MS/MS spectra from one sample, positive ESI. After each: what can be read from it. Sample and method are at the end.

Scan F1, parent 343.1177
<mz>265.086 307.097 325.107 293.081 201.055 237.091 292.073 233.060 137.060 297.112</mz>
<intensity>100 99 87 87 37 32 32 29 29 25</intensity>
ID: Composition C19H19O6+; not identified further. Elutes at 6.5 min.
Peaks: 137.060 C8H9O2+; 201.055 C12H9O3+; 233.060 C16H9O2+; 237.091 C16H13O2+; 265.086 C17H13O3+; 292.073 C18H12O4+•; 293.081 C18H13O4+; 297.112 C18H17O4+; 307.097 C19H15O4+; 325.107 C19H17O5+

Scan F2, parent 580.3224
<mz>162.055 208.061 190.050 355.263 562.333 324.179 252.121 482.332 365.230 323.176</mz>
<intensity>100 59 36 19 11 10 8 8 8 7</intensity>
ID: Unassigned. Elutes at 8.0 min.

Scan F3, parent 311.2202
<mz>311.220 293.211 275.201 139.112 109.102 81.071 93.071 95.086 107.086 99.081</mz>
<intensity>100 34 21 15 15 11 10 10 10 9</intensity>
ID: Not annotated. Elutes at 6.7 min.

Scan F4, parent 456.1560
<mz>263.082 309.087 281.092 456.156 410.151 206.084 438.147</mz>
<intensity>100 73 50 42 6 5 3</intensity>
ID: C26H22N3O5+; most likely C26H21N3O5 as [M+H]+. No structure assigned. Elutes at 7.7 min.
Peaks: 263.082 C16H11N2O2+; 281.092 C16H13N2O3+; 309.087 C17H13N2O4+; 410.151 C25H20N3O3+; 456.156 C26H22N3O5+ precursor
Ranked candidates for C26H21N3O5 [M+H]+: O=C(NC(Cc1ccccc1)C(=O)O)c1cc2c([nH]c3ccccc32)c(-c2ccc(CO)o2)n1 (in silico) 20%; something else 80%

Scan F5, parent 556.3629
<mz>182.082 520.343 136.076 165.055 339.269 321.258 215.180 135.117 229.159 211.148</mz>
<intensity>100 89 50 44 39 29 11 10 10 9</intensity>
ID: Level 2: Tyr-DCA | C33H49NO6 | [M+H]+ | CC(CCC(=O)NC(Cc1ccc(O)cc1)C(=O)O)C1CCC2C3CCC4CC(O)CCC4(C)C3CC(O)C12C The isomer Tyr-CDCA (CC(CCC(=O)NC(Cc1ccc(O)cc1)C(=O)O)C1CCC2C3C(O)CC4CC(O)CCC4(C)C3CCC12C) fits about as well. Elutes at 8.1 min.
Peaks: 135.117 C10H15+; 136.076 C8H10NO+; 165.055 C9H9O3+; 182.082 C9H12NO3+; 211.148 C16H19+; 215.180 C16H23+; 229.159 C16H21O+; 321.258 C24H33+; 339.269 C24H35O+; 520.343 C33H46NO4+

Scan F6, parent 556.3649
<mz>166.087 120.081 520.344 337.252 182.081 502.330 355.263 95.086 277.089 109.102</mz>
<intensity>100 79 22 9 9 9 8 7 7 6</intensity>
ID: Phe-CA, CC(CCC(=O)NC(Cc1ccccc1)C(=O)O)C1CCC2C3C(O)CC4CC(O)CCC4(C)C3CC(O)C12C or a close isomer (C33H49NO6, [M+H]+). Likely class: Steroids and steroid derivatives. Elutes at 7.5 min.
Peaks: 95.086 C7H11+; 109.102 C8H13+; 120.081 C8H10N+; 166.087 C9H12NO2+; 182.081 C9H12NO3+; 337.252 C24H33O+; 355.263 C24H35O2+; 520.344 C33H46NO4+

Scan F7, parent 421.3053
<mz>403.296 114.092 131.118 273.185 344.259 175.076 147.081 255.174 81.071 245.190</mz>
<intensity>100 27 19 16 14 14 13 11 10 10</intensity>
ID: C24H41N2O4+; most likely C24H40N2O4 as [M+H]+. No structure assigned. Elutes at 7.8 min.
Peaks: 81.071 C6H9+; 114.092 C6H12NO+; 131.118 C6H15N2O+; 147.081 C10H11O+; 175.076 C11H11O2+; 245.190 C17H25O+; 273.185 C18H25O2+; 344.259 C22H34NO2+; 403.296 C24H39N2O3+

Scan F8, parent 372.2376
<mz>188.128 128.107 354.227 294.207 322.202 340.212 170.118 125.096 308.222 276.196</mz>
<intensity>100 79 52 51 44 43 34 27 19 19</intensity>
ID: C19H34NO6+; most likely C19H33NO6 as [M+H]+. No structure assigned. Elutes at 7.6 min.
Peaks: 125.096 C8H13O+; 128.107 C7H14NO+; 170.118 C9H16NO2+; 188.128 C9H18NO3+; 276.196 C17H26NO2+; 294.207 C17H28NO3+; 308.222 C18H30NO3+; 322.202 C18H28NO4+; 340.212 C18H30NO5+; 354.227 C19H32NO5+

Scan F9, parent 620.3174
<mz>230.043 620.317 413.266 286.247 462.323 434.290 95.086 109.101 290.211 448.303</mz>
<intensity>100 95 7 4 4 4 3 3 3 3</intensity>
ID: Unassigned. Elutes at 8.0 min.

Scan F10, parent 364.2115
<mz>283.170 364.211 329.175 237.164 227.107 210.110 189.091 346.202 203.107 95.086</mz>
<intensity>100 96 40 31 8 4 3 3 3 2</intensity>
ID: C20H30NO5+; most likely C20H26O5 as [M+NH4]+. No structure assigned. Likely class: Prenol lipids. Elutes at 6.8 min.
Peaks: 237.164 C18H21+; 283.170 C19H23O2+; 329.175 C20H25O4+; 364.211 C20H30NO5+ precursor
Ranked candidates for C20H26O5 [M+NH4]+: CC(C(=O)O)c1ccc2c(c1)C(O)CC1C(C)(C(=O)O)CCCC21C (in silico) 8%; CC(CO)c1ccc2c(c1)C(=O)CC1C(C)(C(=O)O)CCC(O)C21C 5%; something else 87%

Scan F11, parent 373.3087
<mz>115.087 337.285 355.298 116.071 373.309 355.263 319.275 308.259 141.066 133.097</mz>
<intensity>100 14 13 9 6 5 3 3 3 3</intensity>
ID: C20H41N2O4+; most likely C20H40N2O4 as [M+H]+. No structure assigned. Likely class: Carboxylic acids and derivatives. Elutes at 7.7 min.
Peaks: 115.087 C5H11N2O+; 116.071 C5H10NO2+; 337.285 C20H37N2O2+; 355.298 C20H39N2O3+; 373.309 C20H41N2O4+ precursor

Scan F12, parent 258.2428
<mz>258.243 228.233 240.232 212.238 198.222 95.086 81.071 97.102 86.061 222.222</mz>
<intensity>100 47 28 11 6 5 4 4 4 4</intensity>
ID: C15H32NO2+; most likely C15H31NO2 as [M+H]+. No structure assigned. Elutes at 7.7 min.
Peaks: 81.071 C6H9+; 86.061 C4H8NO+; 95.086 C7H11+; 97.102 C7H13+; 198.222 C13H28N+; 212.238 C14H30N+; 222.222 C15H28N+; 228.233 C14H30NO+; 240.232 C15H30NO+; 258.243 C15H32NO2+ precursor

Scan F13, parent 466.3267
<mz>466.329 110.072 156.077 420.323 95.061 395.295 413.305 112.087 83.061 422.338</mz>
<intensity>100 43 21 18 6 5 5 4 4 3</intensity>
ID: Composition C25H44N3O5+; not identified further. Elutes at 6.6 min.
Peaks: 83.061 C4H7N2+; 95.061 C5H7N2+; 110.072 C5H8N3+; 112.087 C5H10N3+; 156.077 C6H10N3O2+; 395.295 C25H37N3O+•; 413.305 C25H39N3O2+•; 420.323 C24H42N3O3+; 422.338 C24H44N3O3+; 466.329 C25H44N3O5+ precursor

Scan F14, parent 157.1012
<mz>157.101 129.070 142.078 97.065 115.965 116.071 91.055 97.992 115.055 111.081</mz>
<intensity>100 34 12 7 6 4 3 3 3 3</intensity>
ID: Composition C12H13+; not identified further. Elutes at 7.4 min.
Peaks: 91.055 C7H7+; 115.055 C9H7+; 129.070 C10H9+; 142.078 C11H10+•; 157.101 C12H13+ precursor

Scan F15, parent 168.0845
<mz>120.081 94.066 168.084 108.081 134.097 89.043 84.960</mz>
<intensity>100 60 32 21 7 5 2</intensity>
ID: Ion formula probably C9H14NS+. Elutes at 7.2 min.
Peaks: 89.043 C4H9S+; 94.066 C6H8N+; 108.081 C7H10N+; 120.081 C8H10N+; 134.097 C9H12N+; 168.084 C9H14NS+ precursor
Ranked candidates: 3-(3-methylsulfanylpropyl)pyridine, CSCCCc1cccnc1 as [M+H]+ 14%; [1-(3-methylsulfanylpropyl)pyrrol-2-yl]methanol, CSCCCn1cccc1CO as [M+H-H2O]+ 6%; something else 80%

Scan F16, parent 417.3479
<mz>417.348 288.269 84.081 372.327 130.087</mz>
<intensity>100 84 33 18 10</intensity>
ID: Formula C26H44N2O2 ([M+H]+), rings plus double bonds: 6. No structure assigned. Elutes at 7.2 min.
Peaks: 84.081 C5H10N+; 130.087 C6H12NO2+; 288.269 C20H34N+; 372.327 C25H42NO+; 417.348 C26H45N2O2+ precursor

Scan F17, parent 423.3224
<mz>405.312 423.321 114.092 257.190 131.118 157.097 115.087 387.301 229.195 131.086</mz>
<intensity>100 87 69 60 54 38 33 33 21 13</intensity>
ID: C24H43N2O4+; most likely C24H42N2O4 as [M+H]+. No structure assigned. Elutes at 7.1 min.
Peaks: 114.092 C6H12NO+; 115.087 C5H11N2O+; 131.086 C10H11+; 131.118 C6H15N2O+; 157.097 C7H13N2O2+; 229.195 C17H25+; 387.301 C24H39N2O2+; 405.312 C24H41N2O3+; 423.321 C24H43N2O4+ precursor

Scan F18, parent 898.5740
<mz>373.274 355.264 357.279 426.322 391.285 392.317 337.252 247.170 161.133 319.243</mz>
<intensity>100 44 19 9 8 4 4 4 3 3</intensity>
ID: No annotation. Elutes at 7.3 min.

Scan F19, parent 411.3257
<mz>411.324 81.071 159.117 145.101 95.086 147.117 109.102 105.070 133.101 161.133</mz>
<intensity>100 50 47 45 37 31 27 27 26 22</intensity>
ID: Composition C28H43O2+; not identified further. Likely class: Steroids and steroid derivatives. Elutes at 8.1 min.
Peaks: 81.071 C6H9+; 95.086 C7H11+; 105.070 C8H9+; 109.102 C8H13+; 133.101 C10H13+; 145.101 C11H13+; 147.117 C11H15+; 159.117 C12H15+; 161.133 C12H17+; 411.324 C28H43O2+ precursor

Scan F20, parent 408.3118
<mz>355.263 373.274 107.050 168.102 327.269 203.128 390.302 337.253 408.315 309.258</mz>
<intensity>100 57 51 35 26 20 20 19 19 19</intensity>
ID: Composition C24H42NO4+; not identified further. Elutes at 7.7 min.
Peaks: 107.050 C7H7O+; 168.102 C9H14NO2+; 203.128 C10H19O4+; 309.258 C23H33+; 327.269 C23H35O+; 337.253 C24H33O+; 355.263 C24H35O2+; 373.274 C24H37O3+; 390.302 C24H40NO3+; 408.315 C24H42NO4+ precursor

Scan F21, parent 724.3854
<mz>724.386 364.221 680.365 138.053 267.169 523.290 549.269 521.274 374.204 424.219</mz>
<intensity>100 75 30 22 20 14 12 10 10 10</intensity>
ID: Unknown. Elutes at 8.1 min.

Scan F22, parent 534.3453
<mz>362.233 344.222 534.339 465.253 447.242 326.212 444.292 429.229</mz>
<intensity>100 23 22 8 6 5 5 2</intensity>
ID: Not annotated. Elutes at 6.7 min.

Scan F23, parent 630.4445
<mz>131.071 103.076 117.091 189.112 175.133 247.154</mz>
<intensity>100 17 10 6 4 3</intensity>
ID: C30H64NO12+; most likely C30H60O12 as [M+NH4]+. No structure assigned. Elutes at 7.7 min.
Peaks: 103.076 C5H11O2+; 117.091 C6H13O2+; 131.071 C6H11O3+; 175.133 C9H19O3+; 189.112 C9H17O4+
Ranked candidates for C30H60O12 [M+NH4]+: CC(O)COC(C)COC(C)COC(C)COC(C)COC(C)COC(C)COC(C)COC(C)COC(C)C(=O)O (in silico) 9%; CC(O)COC(C)COC(C)COC(C)COC(C)COC(C)COC(C)COC(C)COC(C)COCCC(=O)O 6%; something else 85%

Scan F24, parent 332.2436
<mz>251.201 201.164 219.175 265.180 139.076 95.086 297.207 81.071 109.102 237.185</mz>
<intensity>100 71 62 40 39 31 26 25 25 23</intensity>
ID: Composition C17H34NO5+; not identified further. Elutes at 8.0 min.
Peaks: 81.071 C6H9+; 95.086 C7H11+; 109.102 C8H13+; 139.076 C8H11O2+; 201.164 C15H21+; 219.175 C15H23O+; 237.185 C15H25O2+; 251.201 C16H27O2+; 265.180 C16H25O3+; 297.207 C17H29O4+

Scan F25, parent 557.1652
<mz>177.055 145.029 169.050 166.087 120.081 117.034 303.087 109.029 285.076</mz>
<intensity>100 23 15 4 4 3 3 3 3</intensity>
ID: Composition C28H29O12+; not identified further. Likely class: Cinnamic acids and derivatives. Elutes at 7.2 min.
Peaks: 145.029 C9H5O2+; 169.050 C8H9O4+; 177.055 C10H9O3+

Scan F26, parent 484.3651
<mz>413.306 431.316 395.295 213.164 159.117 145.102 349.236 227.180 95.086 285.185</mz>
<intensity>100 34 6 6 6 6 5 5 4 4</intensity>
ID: CC(CCCC(CO)C(=O)O)C1CCC2C3C(O)CC4CC(O)CCC4(C)C3CC(O)C12C or a close isomer (C27H46O6, [M+NH4]+). Likely class: Steroids and steroid derivatives. Elutes at 7.5 min.
Peaks: 95.086 C7H11+; 145.102 C11H13+; 159.117 C12H15+; 213.164 C16H21+; 227.180 C17H23+; 395.295 C27H39O2+; 413.306 C27H41O3+; 431.316 C27H43O4+
Ranked candidates for C27H46O6 [M+NH4]+: CC(CCC(O)C(C)C(=O)O)C1CCC2C3C(O)CC4CC(O)CCC4(C)C3CC(O)C12C 24%; CC(CCCC(CO)C(=O)O)C1CCC2C3C(O)CC4CC(O)CCC4(C)C3CC(O)C12C 13%; CC(CC(O)CC(C)C1CCC2C3C(O)CC4CC(O)CCC4(C)C3CC(O)C12C)C(=O)O 4%; CC(CCCC(C)C1CCC2C3C(O)CC4CC(O)C(O)CC4(C)C3CC(O)C12C)C(=O)O 3%; something else 56%

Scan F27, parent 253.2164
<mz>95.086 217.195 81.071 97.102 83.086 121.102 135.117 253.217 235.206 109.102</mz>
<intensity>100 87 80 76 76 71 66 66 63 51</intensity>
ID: Level 3: related to FA 18:2, with -C2H4 (-28.0313 Da). Likely C16H28O2, observed as [M+H]+. Probably C2H4 fewer (chain two carbons shorter); the site is not known. The scaffold is a hypothesis. Elutes at 7.9 min.
Peaks: 81.071 C6H9+; 83.086 C6H11+; 95.086 C7H11+; 97.102 C7H13+; 109.102 C8H13+; 121.102 C9H13+; 135.117 C10H15+; 217.195 C16H25+; 235.206 C16H27O+; 253.217 C16H29O2+ precursor

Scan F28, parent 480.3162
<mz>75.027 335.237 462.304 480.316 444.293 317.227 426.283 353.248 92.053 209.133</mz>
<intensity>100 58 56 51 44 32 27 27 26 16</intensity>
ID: C27H46NO4S+; most likely C27H45NO4S as [M+H]+. No structure assigned. Likely class: Steroids and steroid derivatives. Elutes at 7.1 min.
Peaks: 75.027 C3H7S+; 92.053 C3H10NS+; 209.133 C16H17+; 317.227 C24H29+; 335.237 C24H31O+; 353.248 C24H33O2+; 426.283 C27H40NOS+; 444.293 C27H42NO2S+; 462.304 C27H44NO3S+; 480.316 C27H46NO4S+ precursor
Ranked candidates for C27H45NO4S [M+H]+: CSCCNC(=O)CCC(C)C1CCC2C3C(O)CC4CC(O)CCC4(C)C3CC(=O)C12C (in silico) 14%; something else 86%

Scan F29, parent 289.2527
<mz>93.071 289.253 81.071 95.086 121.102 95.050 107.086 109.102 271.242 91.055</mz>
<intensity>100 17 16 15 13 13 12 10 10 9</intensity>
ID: Composition C20H33O+; not identified further. Likely class: Prenol lipids. Elutes at 6.6 min.
Peaks: 81.071 C6H9+; 91.055 C7H7+; 93.071 C7H9+; 95.050 C6H7O+; 95.086 C7H11+; 107.086 C8H11+; 109.102 C8H13+; 121.102 C9H13+; 271.242 C20H31+; 289.253 C20H33O+ precursor

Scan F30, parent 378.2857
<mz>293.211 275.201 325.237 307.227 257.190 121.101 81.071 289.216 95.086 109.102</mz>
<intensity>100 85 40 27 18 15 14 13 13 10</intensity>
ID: C19H40NO6+; most likely C19H36O6 as [M+NH4]+. No structure assigned. Likely class: Fatty Acyls. Elutes at 7.3 min.
Peaks: 81.071 C6H9+; 95.086 C7H11+; 109.102 C8H13+; 121.101 C9H13+; 275.201 C18H27O2+; 289.216 C19H29O2+; 293.211 C18H29O3+; 307.227 C19H31O3+; 325.237 C19H33O4+

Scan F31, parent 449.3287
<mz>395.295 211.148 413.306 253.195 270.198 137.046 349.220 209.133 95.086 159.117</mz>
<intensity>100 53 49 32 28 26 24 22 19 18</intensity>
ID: Composition C27H45O5+; not identified further. Likely class: Steroids and steroid derivatives. Elutes at 7.1 min.
Peaks: 95.086 C7H11+; 159.117 C12H15+; 209.133 C16H17+; 211.148 C16H19+; 270.198 C19H26O+•; 395.295 C27H39O2+; 413.306 C27H41O3+
Ranked candidates: CC(CCCC(C)C1C(O)CC2C3C(O)CC4CC(O)CCC4(C)C3CC(O)C21C)C(=O)O as [M+H-H2O]+ 15%; 7beta,12alpha-Dihydroxy-3-oxo-5beta-cholestan-26-oic acid, CC(CCCC(C)C1CCC2C3C(O)CC4CC(=O)CCC4(C)C3CC(O)C12C)C(=O)O as [M+H]+ 7%; something else 78%

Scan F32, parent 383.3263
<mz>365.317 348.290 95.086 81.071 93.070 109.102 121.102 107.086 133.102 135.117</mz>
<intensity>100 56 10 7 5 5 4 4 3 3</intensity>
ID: C22H43N2O3+; most likely C22H42N2O3 as [M+H]+. No structure assigned. Elutes at 6.8 min.
Peaks: 81.071 C6H9+; 93.070 C7H9+; 95.086 C7H11+; 107.086 C8H11+; 109.102 C8H13+; 121.102 C9H13+; 348.290 C22H38NO2+; 365.317 C22H41N2O2+

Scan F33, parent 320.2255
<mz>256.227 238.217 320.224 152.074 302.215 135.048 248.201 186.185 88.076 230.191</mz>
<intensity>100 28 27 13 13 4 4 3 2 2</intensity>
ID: Ion formula probably C16H34NO3S+. Elutes at 7.1 min.
Peaks: 152.074 C5H14NO2S+; 238.217 C15H28NO+; 256.227 C15H30NO2+; 302.215 C16H32NO2S+; 320.224 C16H34NO3S+ precursor

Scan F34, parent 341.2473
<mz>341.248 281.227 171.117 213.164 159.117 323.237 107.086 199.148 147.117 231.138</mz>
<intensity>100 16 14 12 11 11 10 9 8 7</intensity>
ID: Composition C23H33O2+; not identified further. Likely class: Steroids and steroid derivatives. Elutes at 6.7 min.
Peaks: 107.086 C8H11+; 147.117 C11H15+; 159.117 C12H15+; 171.117 C13H15+; 199.148 C15H19+; 213.164 C16H21+; 231.138 C15H19O2+; 281.227 C21H29+; 323.237 C23H31O+; 341.248 C23H33O2+ precursor

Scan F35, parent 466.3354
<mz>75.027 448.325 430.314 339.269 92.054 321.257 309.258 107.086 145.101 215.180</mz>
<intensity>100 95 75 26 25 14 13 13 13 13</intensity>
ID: Level 3: related to the [M+H]+ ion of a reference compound, CSCCNC1CCC2(C)C(C1)CC(O)C1C2CC(O)C2(C)C(C(C)CCC(=O)O)CCC12, with -O (-15.9949 Da). Formula C27H47NO3S, [M+H]+. The formula is firmer than the structure. Elutes at 8.1 min.
Peaks: 75.027 C3H7S+; 92.054 C3H10NS+; 107.086 C8H11+; 145.101 C11H13+; 321.257 C24H33+; 339.269 C24H35O+; 430.314 C27H44NOS+; 448.325 C27H46NO2S+

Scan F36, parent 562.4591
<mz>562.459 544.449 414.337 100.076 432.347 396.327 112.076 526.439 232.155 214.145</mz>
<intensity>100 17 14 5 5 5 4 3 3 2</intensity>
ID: C33H60N3O4+; most likely C33H59N3O4 as [M+H]+. No structure assigned. Likely class: Steroids and steroid derivatives. Elutes at 6.7 min.
Peaks: 100.076 C5H10NO+; 112.076 C6H10NO+; 214.145 C11H20NO3+; 232.155 C11H22NO4+; 414.337 C27H44NO2+; 432.347 C27H46NO3+; 526.439 C33H56N3O2+; 544.449 C33H58N3O3+; 562.459 C33H60N3O4+ precursor
Ranked candidates for C33H59N3O4 [M+H]+: CC(=O)NCCCCNCCCNC(=O)CCC(C)C1CCC2C3CCC4CC(O)CCC4(C)C3CC(O)C12C 30%; CC(=O)NCCCCNCCCNC(=O)CCC(C)C1CCC2C3CC(O)C4CC(O)CCC4(C)C3CCC12C 13%; N-acetyl-spermidine-CDCA, CC(=O)NCCCCNCCCNC(=O)CCC(C)C1CCC2C3C(O)CC4CC(O)CCC4(C)C3CCC12C 12%; something else 45%

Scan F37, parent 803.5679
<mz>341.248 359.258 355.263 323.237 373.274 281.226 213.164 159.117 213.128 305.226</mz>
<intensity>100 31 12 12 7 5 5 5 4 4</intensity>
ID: Not annotated. Elutes at 6.7 min.

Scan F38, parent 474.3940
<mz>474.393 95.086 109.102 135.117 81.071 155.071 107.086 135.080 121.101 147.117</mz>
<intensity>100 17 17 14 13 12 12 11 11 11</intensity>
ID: Composition C30H52NO3+; not identified further. Elutes at 7.1 min.
Peaks: 81.071 C6H9+; 95.086 C7H11+; 107.086 C8H11+; 109.102 C8H13+; 121.101 C9H13+; 135.080 C9H11O+; 135.117 C10H15+; 147.117 C11H15+; 155.071 C8H11O3+; 474.393 C30H52NO3+ precursor

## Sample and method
Species: Mus musculus
MS platform: Q Exactive
Study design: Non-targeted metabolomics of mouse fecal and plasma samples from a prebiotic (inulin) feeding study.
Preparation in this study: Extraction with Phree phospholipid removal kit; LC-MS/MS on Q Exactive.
Treatment: inulin prebiotic
Extract: Phree phospholipid removal kit
Material: feces
Project: Plasma and Fecal Samples
Repository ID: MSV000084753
